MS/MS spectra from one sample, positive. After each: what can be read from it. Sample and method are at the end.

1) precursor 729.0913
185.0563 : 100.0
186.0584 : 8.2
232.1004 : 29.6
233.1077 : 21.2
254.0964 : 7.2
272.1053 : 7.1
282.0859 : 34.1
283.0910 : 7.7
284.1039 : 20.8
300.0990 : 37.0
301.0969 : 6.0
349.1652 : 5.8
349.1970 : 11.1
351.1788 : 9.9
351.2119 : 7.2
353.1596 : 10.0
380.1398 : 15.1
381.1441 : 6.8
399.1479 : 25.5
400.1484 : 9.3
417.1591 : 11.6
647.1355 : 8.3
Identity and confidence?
Unknown. Eluted at 4.2 min.

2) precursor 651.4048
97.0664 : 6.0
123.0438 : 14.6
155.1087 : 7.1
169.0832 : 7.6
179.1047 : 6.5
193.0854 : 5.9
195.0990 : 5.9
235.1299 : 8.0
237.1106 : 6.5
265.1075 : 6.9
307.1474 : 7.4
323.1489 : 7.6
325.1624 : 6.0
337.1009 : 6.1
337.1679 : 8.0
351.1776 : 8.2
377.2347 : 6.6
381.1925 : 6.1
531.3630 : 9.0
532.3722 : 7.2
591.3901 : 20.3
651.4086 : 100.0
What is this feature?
Unassigned. Eluted at 4.7 min.

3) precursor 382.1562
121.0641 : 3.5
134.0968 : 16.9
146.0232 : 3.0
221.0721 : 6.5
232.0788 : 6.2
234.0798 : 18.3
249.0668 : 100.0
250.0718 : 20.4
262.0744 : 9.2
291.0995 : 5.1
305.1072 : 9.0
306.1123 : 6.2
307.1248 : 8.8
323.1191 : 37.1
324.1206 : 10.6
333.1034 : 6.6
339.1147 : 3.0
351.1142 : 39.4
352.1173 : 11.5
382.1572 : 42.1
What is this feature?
Putatively Benzomalvin-A (C24H19N3O2, [M+H]+): CN1C(=O)c2ccccc2-n2c(nc3ccccc3c2=O)C1Cc1ccccc1 A positional isomer or stereoisomer could give the same spectrum. Compound class: Organoheterocyclic compounds / Pyrimidodiazepines. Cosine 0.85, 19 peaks. Eluted at 4.6 min.
Peaks: 382.1572 = precursor | 351.1142 = C23H15N2O2+ (loss of CH5N) | 333.1034 = C23H13N2O+ (loss of CH7NO) | 323.1191 = C22H15N2O+ (loss of C2H5NO) | 307.1248 = C22H15N2+ (loss of C2H5NO2) | 305.1072 = C22H13N2+ (loss of C2H7NO2) | 249.0668 = C15H9N2O2+ | 234.0798 = C15H10N2O+• | 221.0721 = C14H9N2O+ | 134.0968 = C9H12N+

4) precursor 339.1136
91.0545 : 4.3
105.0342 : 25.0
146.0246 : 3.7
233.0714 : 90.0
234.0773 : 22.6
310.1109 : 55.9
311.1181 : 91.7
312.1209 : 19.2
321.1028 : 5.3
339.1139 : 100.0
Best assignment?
Ion formula C22H15N2O2+; adduct and structure open. Eluted at 4.3 min.
Peaks: 339.1139 = precursor | 321.1028 = C22H13N2O+ (loss of H2O) | 311.1181 = C21H15N2O+ (loss of CO) | 310.1109 = C21H14N2O+• | 233.0714 = C15H9N2O+ | 105.0342 = C7H5O+ | 91.0545 = C7H7+

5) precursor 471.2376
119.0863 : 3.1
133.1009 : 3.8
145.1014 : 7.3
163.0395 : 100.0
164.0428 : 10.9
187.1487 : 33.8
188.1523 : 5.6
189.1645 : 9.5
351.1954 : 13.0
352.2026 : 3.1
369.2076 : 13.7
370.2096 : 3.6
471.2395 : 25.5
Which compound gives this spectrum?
Ion formula C27H35O7+; adduct and structure open. Class: Benzofurans. Eluted at 4.6 min.
Peaks: 471.2395 = precursor | 369.2076 = C23H29O4+ | 351.1954 = C23H27O3+ | 189.1645 = C14H21+ | 187.1487 = C14H19+ | 163.0395 = C9H7O3+ | 145.1014 = C11H13+

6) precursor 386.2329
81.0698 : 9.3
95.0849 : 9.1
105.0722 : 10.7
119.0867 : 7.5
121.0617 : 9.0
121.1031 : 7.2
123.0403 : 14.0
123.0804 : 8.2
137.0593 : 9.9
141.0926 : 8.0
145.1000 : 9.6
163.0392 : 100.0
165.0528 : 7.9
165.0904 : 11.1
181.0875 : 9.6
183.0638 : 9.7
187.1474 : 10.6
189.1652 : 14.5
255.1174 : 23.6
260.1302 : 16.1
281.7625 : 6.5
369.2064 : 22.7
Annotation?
Ion formula C23H32NO4+; adduct and structure open. Eluted at 4.8 min.
Peaks: 369.2064 = C23H29O4+ (loss of NH3) | 255.1174 = C20H15+ | 165.0904 = C10H13O2+ | 163.0392 = C9H7O3+ | 137.0593 = C8H9O2+ | 123.0804 = C8H11O+ | 119.0867 = C9H11+ | 95.0849 = C7H11+ | 81.0698 = C6H9+

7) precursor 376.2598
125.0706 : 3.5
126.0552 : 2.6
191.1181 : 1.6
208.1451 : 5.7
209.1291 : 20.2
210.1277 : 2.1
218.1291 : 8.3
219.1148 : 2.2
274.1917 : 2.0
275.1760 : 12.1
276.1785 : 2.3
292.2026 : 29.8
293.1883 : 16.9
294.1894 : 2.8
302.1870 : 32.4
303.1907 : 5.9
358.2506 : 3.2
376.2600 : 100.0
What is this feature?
Ion formula C21H34N3O3+; adduct and structure open. Class: Benzene and substituted derivatives. Eluted at 4.4 min.
Peaks: 376.2600 = precursor | 358.2506 = C21H32N3O2+ (loss of H2O) | 302.1870 = C17H24N3O2+ (loss of C4H10O) | 293.1883 = C19H23N3+• | 292.2026 = C16H26N3O2+ (loss of C5H8O) | 275.1760 = C16H23N2O2+ | 274.1917 = C16H24N3O+ | 218.1291 = C12H16N3O+ | 209.1291 = C11H17N2O2+ | 208.1451 = C11H18N3O+ | 191.1181 = C11H15N2O+ | 126.0552 = C6H8NO2+ | 125.0706 = C6H9N2O+

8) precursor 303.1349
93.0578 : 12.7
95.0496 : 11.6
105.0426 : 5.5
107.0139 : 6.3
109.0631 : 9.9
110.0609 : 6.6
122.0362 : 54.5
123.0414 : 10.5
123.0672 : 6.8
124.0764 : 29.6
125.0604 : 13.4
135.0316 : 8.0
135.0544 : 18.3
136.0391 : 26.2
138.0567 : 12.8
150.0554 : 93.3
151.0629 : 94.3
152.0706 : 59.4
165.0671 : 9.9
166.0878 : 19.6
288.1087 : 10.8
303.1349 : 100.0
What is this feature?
Ion formula C16H19N2O4+; adduct and structure open. Eluted at 4.5 min.
Peaks: 303.1349 = precursor | 165.0671 = C8H9N2O2+ | 152.0706 = C8H10NO2+ | 151.0629 = C8H9NO2+• | 150.0554 = C8H8NO2+ | 136.0391 = C7H6NO2+ | 125.0604 = C7H9O2+ | 124.0764 = C7H10NO+ | 122.0362 = C7H6O2+• | 110.0609 = C6H8NO+ | 95.0496 = C6H7O+ | 93.0578 = C6H7N+•

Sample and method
Source: Paecilomyces inflatus
Acquired on: impact HD
Preparation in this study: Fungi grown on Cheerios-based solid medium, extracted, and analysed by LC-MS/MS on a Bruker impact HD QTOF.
Study design: Diverse fungal isolates were grown on a Cheerios-based medium and their extracts profiled by LC-MS/MS for GNPS molecular networking. Runs include fungal samples, medium controls, blanks and pooled QC.
Run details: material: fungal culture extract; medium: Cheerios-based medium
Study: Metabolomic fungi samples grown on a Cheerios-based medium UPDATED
Tags: Metabolomic, fungi, Microbes, Cheerios
Repository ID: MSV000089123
